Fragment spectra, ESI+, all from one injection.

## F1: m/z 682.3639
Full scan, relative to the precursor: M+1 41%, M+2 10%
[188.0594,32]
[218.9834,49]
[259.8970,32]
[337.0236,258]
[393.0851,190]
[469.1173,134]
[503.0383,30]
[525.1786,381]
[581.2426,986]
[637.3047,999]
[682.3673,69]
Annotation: Not annotated. RT = 151 s Energy setting: 30.

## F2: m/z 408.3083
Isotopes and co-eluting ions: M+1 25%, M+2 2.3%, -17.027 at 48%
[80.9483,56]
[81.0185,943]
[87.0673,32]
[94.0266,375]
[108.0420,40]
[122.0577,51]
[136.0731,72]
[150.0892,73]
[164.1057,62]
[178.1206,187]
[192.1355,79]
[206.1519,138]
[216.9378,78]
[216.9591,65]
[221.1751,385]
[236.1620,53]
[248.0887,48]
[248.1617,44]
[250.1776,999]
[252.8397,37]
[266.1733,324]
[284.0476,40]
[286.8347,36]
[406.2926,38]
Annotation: No annotation. RT = 167 s Energy setting: 30.

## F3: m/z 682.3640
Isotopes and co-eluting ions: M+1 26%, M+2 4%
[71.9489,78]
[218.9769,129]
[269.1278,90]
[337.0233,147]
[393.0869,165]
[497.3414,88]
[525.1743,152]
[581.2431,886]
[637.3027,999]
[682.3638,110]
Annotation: Unassigned. RT = 154 s Energy setting: 30.

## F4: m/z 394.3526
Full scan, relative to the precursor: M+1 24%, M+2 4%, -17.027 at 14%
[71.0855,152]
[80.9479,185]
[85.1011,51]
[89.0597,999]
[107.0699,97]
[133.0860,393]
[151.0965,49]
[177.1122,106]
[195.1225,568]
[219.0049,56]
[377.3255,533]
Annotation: C21H48NO5+; most likely C21H44O5 as [M+NH4]+. No structure assigned. Likely class: Organooxygen compounds. RT = 135 s Energy setting: 30.
Chance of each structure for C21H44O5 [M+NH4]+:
- 2-[2-[2-(2-tridecoxyethoxy)ethoxy]ethoxy]ethanol, CCCCCCCCCCCCCOCCOCCOCCOCCO 0.30
- 2-[2-[2-[2-(11-methyldodecoxy)ethoxy]ethoxy]ethoxy]ethanol, CC(C)CCCCCCCCCCOCCOCCOCCOCCO 0.05
- none of these 0.65
Peaks:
- 71.0855 C5H11+
- 85.1011 C6H13+
- 107.0699 C4H11O3+
- 151.0965 C6H15O4+
- 195.1225 C8H19O5+ loss of C13H29N
- 377.3255 C21H45O5+ loss of NH3

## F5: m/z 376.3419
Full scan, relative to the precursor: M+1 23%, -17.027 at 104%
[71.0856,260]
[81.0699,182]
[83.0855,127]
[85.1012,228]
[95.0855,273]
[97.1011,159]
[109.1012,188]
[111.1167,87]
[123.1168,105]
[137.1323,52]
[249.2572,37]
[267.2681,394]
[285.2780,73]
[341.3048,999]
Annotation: [M+NH4]+ of MG 18:0, C21H42O4; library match, given at the level the spectrum supports. Belongs to monoacylglycerol. RT = 193 s Energy setting: 30.
Peaks:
- 71.0856 C5H11+
- 81.0699 C6H9+
- 83.0855 C6H11+
- 85.1012 C6H13+
- 95.0855 C7H11+
- 97.1011 C7H13+
- 109.1012 C8H13+
- 111.1167 C8H15+
- 123.1168 C9H15+
- 137.1323 C10H17+
- 249.2572 C18H33+ loss of C3H13NO4
- 267.2681 C18H35O+ loss of C3H11NO3
- 285.2780 C18H37O2+ loss of C3H9NO2
- 341.3048 C21H41O3+ loss of H2O + NH3

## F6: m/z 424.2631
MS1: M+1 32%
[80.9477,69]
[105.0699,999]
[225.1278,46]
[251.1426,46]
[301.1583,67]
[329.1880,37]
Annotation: The ion is C30H34NO+. RT = 139 s Energy setting: 30.
Chance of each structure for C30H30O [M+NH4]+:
- 2,4,5-tris(1-phenylethyl)phenol, CC(c1ccccc1)c1cc(C(C)c2ccccc2)c(C(C)c2ccccc2)cc1O 0.23
- 2,3,6-tris(1-phenylethyl)phenol, CC(c1ccccc1)c1ccc(C(C)c2ccccc2)c(C(C)c2ccccc2)c1O 0.14
- 2,4,6-tris(1-phenylethyl)phenol, CC(c1ccccc1)c1cc(C(C)c2ccccc2)c(O)c(C(C)c2ccccc2)c1 0.08
- 2,3,5-tris(1-phenylethyl)phenol, CC(c1ccccc1)c1cc(O)c(C(C)c2ccccc2)c(C(C)c2ccccc2)c1 0.05
- 3,4,5-tris(1-phenylethyl)phenol, CC(c1ccccc1)c1cc(O)cc(C(C)c2ccccc2)c1C(C)c1ccccc1 0.04
- none of these 0.46
Peaks:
- 105.0699 C8H9+
- 225.1278 C16H17O+ loss of C14H17N
- 251.1426 C18H19O+ loss of C12H15N
- 301.1583 C22H21O+ loss of C8H13N

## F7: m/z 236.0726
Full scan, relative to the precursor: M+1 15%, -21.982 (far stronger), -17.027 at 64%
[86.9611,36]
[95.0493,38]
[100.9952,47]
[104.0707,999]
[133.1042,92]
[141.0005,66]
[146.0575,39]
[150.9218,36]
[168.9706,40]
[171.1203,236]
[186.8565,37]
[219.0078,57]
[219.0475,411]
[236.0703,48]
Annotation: Not annotated. RT = 124 s Energy setting: 30.

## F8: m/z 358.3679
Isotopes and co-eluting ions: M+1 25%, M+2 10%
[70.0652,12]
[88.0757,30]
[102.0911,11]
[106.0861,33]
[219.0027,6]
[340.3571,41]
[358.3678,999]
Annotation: The ion is C22H48NO2+. RT = 126 s Energy setting: 30.
Peaks:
- 340.3571 C22H46NO+ loss of H2O
- 358.3678 C22H48NO2+ precursor

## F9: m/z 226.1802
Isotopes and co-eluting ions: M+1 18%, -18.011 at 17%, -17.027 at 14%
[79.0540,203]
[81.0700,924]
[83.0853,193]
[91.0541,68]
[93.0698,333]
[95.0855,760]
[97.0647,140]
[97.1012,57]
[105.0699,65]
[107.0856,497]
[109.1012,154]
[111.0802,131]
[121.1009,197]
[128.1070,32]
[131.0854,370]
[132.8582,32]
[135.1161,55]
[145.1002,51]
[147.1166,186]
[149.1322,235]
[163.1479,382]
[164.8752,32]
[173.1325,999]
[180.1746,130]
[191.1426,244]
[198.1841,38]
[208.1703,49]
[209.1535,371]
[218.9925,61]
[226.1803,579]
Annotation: Level 3: related to the [M+H-H2O]+ ion of Brassylic acid, O=C(O)CCCCCCCCCCCC(=O)O, with +HN -O (-0.9840 Da). 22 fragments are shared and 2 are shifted. Ion formula C13H24NO2+. Likely change: O replaced by NH (such as acid to amide). The scaffold is a hypothesis. RT = 167 s Energy setting: 30.
Peaks:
- 79.0540 C6H7+ loss of C7H17NO2
- 81.0700 C6H9+ loss of C7H15NO2
- 83.0853 C6H11+ loss of C7H13NO2
- 91.0541 C7H7+ loss of C6H17NO2
- 93.0698 C7H9+ loss of C6H15NO2
- 95.0855 C7H11+ loss of C6H13NO2
- 97.0647 C6H9O+ loss of C7H15NO
- 97.1012 C7H13+ loss of C6H11NO2
- 105.0699 C8H9+ loss of C5H15NO2
- 107.0856 C8H11+ loss of C5H13NO2
- 109.1012 C8H13+ loss of C5H11NO2
- 111.0802 C7H11O+ loss of C6H13NO
- 121.1009 C9H13+ loss of C4H11NO2
- 128.1070 C7H14NO+ loss of C6H10O
- 131.0854 C10H11+ loss of C3H13NO2
- 135.1161 C10H15+ loss of C3H9NO2
- 145.1002 C11H13+ loss of C2H11NO2
- 147.1166 C11H15+ loss of C2H9NO2
- 149.1322 C11H17+ loss of C2H7NO2
- 163.1479 C12H19+ loss of CH5NO2
- 173.1325 C13H17+ loss of 2 H2O + NH3
- 180.1746 C12H22N+ loss of CH2O2
- 191.1426 C13H19O+ loss of H2O + NH3
- 208.1703 C13H22NO+ loss of H2O
- 209.1535 C13H21O2+ loss of NH3
- 226.1803 C13H24NO2+ precursor

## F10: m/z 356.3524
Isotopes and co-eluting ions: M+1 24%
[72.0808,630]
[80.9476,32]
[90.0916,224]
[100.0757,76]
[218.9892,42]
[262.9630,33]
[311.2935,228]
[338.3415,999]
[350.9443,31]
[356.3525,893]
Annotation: C22H46NO2+; most likely C22H45NO2 as [M+H]+. No structure assigned. Likely class: Fatty Acyls. RT = 159 s Energy setting: 30.
Peaks:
- 72.0808 C4H10N+
- 90.0916 C4H12NO+
- 100.0757 C5H10NO+
- 311.2935 C20H39O2+ loss of C2H7N
- 338.3415 C22H44NO+ loss of H2O
- 356.3525 C22H46NO2+ precursor

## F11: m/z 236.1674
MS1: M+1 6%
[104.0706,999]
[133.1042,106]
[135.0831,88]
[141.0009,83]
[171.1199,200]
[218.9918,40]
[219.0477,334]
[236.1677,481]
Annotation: No confident match or formula. RT = 152 s Energy setting: 30.

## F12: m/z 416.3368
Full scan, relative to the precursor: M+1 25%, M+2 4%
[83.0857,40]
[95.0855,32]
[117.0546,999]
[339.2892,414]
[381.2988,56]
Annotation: The ion is C23H46NO5+. Likely class: Glycerolipids. RT = 188 s Energy setting: 30.
Peaks:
- 83.0857 C6H11+
- 117.0546 C5H9O3+
- 339.2892 C21H39O3+ loss of C2H7NO2
- 381.2988 C23H41O4+ loss of H2O + NH3

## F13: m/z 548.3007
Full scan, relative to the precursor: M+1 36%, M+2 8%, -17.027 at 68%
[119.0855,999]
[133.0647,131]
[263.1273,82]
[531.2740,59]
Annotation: Level 4: C33H42NO6+. RT = 130 s Energy setting: 30.
Peaks:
- 119.0855 C9H11+
- 133.0647 C9H9O+
- 263.1273 C15H19O4+
- 531.2740 C33H39O6+ loss of NH3

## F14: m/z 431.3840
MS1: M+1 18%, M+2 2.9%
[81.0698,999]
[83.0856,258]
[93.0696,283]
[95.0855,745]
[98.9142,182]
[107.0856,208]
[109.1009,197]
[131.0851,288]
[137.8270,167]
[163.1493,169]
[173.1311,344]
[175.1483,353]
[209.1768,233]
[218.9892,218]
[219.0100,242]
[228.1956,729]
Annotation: Formula only (level 4): ion C24H51N2O4+; adduct uncertain. RT = 166 s Energy setting: 30.
Peaks:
- 81.0698 C6H9+
- 83.0856 C6H11+
- 93.0696 C7H9+
- 95.0855 C7H11+
- 107.0856 C8H11+
- 109.1009 C8H13+
- 131.0851 C10H11+
- 175.1483 C13H19+
- 228.1956 C13H26NO2+

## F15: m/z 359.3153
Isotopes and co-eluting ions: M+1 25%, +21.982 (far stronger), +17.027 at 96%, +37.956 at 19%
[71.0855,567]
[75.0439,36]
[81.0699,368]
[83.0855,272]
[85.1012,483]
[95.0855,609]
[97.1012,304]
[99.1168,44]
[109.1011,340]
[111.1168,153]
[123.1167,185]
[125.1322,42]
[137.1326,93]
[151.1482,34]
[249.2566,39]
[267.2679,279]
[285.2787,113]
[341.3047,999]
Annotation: [M+H]+ of C21H42O4. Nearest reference: MG 18:0; the fit is partial. RT = 193 s Energy setting: 30.
Peaks:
- 71.0855 C5H11+
- 75.0439 C3H7O2+
- 81.0699 C6H9+
- 83.0855 C6H11+
- 85.1012 C6H13+
- 95.0855 C7H11+
- 97.1012 C7H13+
- 99.1168 C7H15+
- 109.1011 C8H13+
- 111.1168 C8H15+
- 123.1167 C9H15+
- 125.1322 C9H17+
- 137.1326 C10H17+
- 151.1482 C11H19+
- 267.2679 C18H35O+ loss of C3H8O3
- 285.2787 C18H37O2+ loss of C3H6O2
- 341.3047 C21H41O3+ loss of H2O

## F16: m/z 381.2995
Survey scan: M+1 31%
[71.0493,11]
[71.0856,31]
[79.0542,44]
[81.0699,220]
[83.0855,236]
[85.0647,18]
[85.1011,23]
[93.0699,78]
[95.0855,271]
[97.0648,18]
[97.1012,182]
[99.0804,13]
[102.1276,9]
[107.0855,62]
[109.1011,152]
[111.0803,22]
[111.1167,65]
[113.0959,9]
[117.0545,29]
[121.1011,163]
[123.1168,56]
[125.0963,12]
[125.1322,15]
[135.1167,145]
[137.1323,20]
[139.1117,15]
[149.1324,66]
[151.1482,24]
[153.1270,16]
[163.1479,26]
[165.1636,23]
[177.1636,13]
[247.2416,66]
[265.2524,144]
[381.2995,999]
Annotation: The ion is C23H41O4+. Likely class: Glycerolipids. RT = 186 s Energy setting: 30.
Peaks:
- 71.0856 C5H11+
- 79.0542 C6H7+
- 81.0699 C6H9+
- 83.0855 C6H11+
- 85.0647 C5H9O+
- 85.1011 C6H13+
- 93.0699 C7H9+
- 95.0855 C7H11+
- 97.0648 C6H9O+
- 97.1012 C7H13+
- 99.0804 C6H11O+
- 107.0855 C8H11+
- 109.1011 C8H13+
- 111.0803 C7H11O+
- 111.1167 C8H15+
- 117.0545 C5H9O3+
- 121.1011 C9H13+
- 123.1168 C9H15+
- 125.0963 C8H13O+
- 125.1322 C9H17+
- 135.1167 C10H15+
- 137.1323 C10H17+
- 139.1117 C9H15O+
- 149.1324 C11H17+
- 151.1482 C11H19+
- 153.1270 C10H17O+
- 163.1479 C12H19+
- 165.1636 C12H21+
- 177.1636 C13H21+
- 247.2416 C18H31+ loss of C5H10O4
- 265.2524 C18H33O+ loss of C5H8O3
- 381.2995 C23H41O4+ precursor

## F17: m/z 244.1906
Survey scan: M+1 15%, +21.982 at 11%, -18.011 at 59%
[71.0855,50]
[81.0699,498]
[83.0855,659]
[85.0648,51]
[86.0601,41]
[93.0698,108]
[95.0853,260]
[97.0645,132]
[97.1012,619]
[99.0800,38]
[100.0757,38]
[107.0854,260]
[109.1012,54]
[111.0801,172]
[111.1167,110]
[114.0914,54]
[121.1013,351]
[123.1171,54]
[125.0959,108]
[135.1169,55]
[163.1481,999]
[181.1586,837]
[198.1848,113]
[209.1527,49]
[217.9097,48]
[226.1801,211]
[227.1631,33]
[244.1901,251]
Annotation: The ion is C13H26NO3+. RT = 177 s Energy setting: 30.
Peaks:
- 71.0855 C5H11+ loss of C8H15NO3
- 81.0699 C6H9+ loss of C7H17NO3
- 83.0855 C6H11+ loss of C7H15NO3
- 85.0648 C5H9O+ loss of C8H17NO2
- 86.0601 C4H8NO+ loss of C9H18O2
- 93.0698 C7H9+ loss of C6H17NO3
- 95.0853 C7H11+ loss of C6H15NO3
- 97.0645 C6H9O+ loss of C7H17NO2
- 97.1012 C7H13+ loss of C6H13NO3
- 107.0854 C8H11+ loss of C5H15NO3
- 109.1012 C8H13+ loss of C5H13NO3
- 111.0801 C7H11O+ loss of C6H15NO2
- 111.1167 C8H15+ loss of C5H11NO3
- 114.0914 C6H12NO+ loss of C7H14O2
- 121.1013 C9H13+ loss of C4H13NO3
- 123.1171 C9H15+ loss of C4H11NO3
- 125.0959 C8H13O+ loss of C5H13NO2
- 135.1169 C10H15+ loss of C3H11NO3
- 163.1481 C12H19+ loss of CH7NO3
- 181.1586 C12H21O+ loss of CH5NO2
- 198.1848 C12H24NO+ loss of CH2O2
- 209.1527 C13H21O2+ loss of H2O + NH3
- 226.1801 C13H24NO2+ loss of H2O
- 244.1901 C13H26NO3+ precursor

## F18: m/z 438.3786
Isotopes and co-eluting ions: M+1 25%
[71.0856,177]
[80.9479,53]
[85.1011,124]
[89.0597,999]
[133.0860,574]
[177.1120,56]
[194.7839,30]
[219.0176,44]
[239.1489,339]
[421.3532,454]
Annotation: C23H52NO6+; most likely C23H48O6 as [M+NH4]+. No structure assigned. RT = 134 s Energy setting: 30.
Chance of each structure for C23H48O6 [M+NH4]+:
- 2-[2-[2-[2-(2-tridecoxyethoxy)ethoxy]ethoxy]ethoxy]ethanol, CCCCCCCCCCCCCOCCOCCOCCOCCOCCO 0.30
- none of these 0.70
Peaks:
- 71.0856 C5H11+
- 85.1011 C6H13+
- 239.1489 C10H23O6+ loss of C13H29N
- 421.3532 C23H49O6+ loss of NH3

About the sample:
Source: Homo sapiens
MS platform: Thermo Q Exactive HF hybrid Orbitrap
This injection: treatment: fatty acid supplementation; time: 12 days; method: reversed phase C18, positive mode; genotype: wild type; material: iPSC-derived cardiomyocytes; mass range: lowmz
Study: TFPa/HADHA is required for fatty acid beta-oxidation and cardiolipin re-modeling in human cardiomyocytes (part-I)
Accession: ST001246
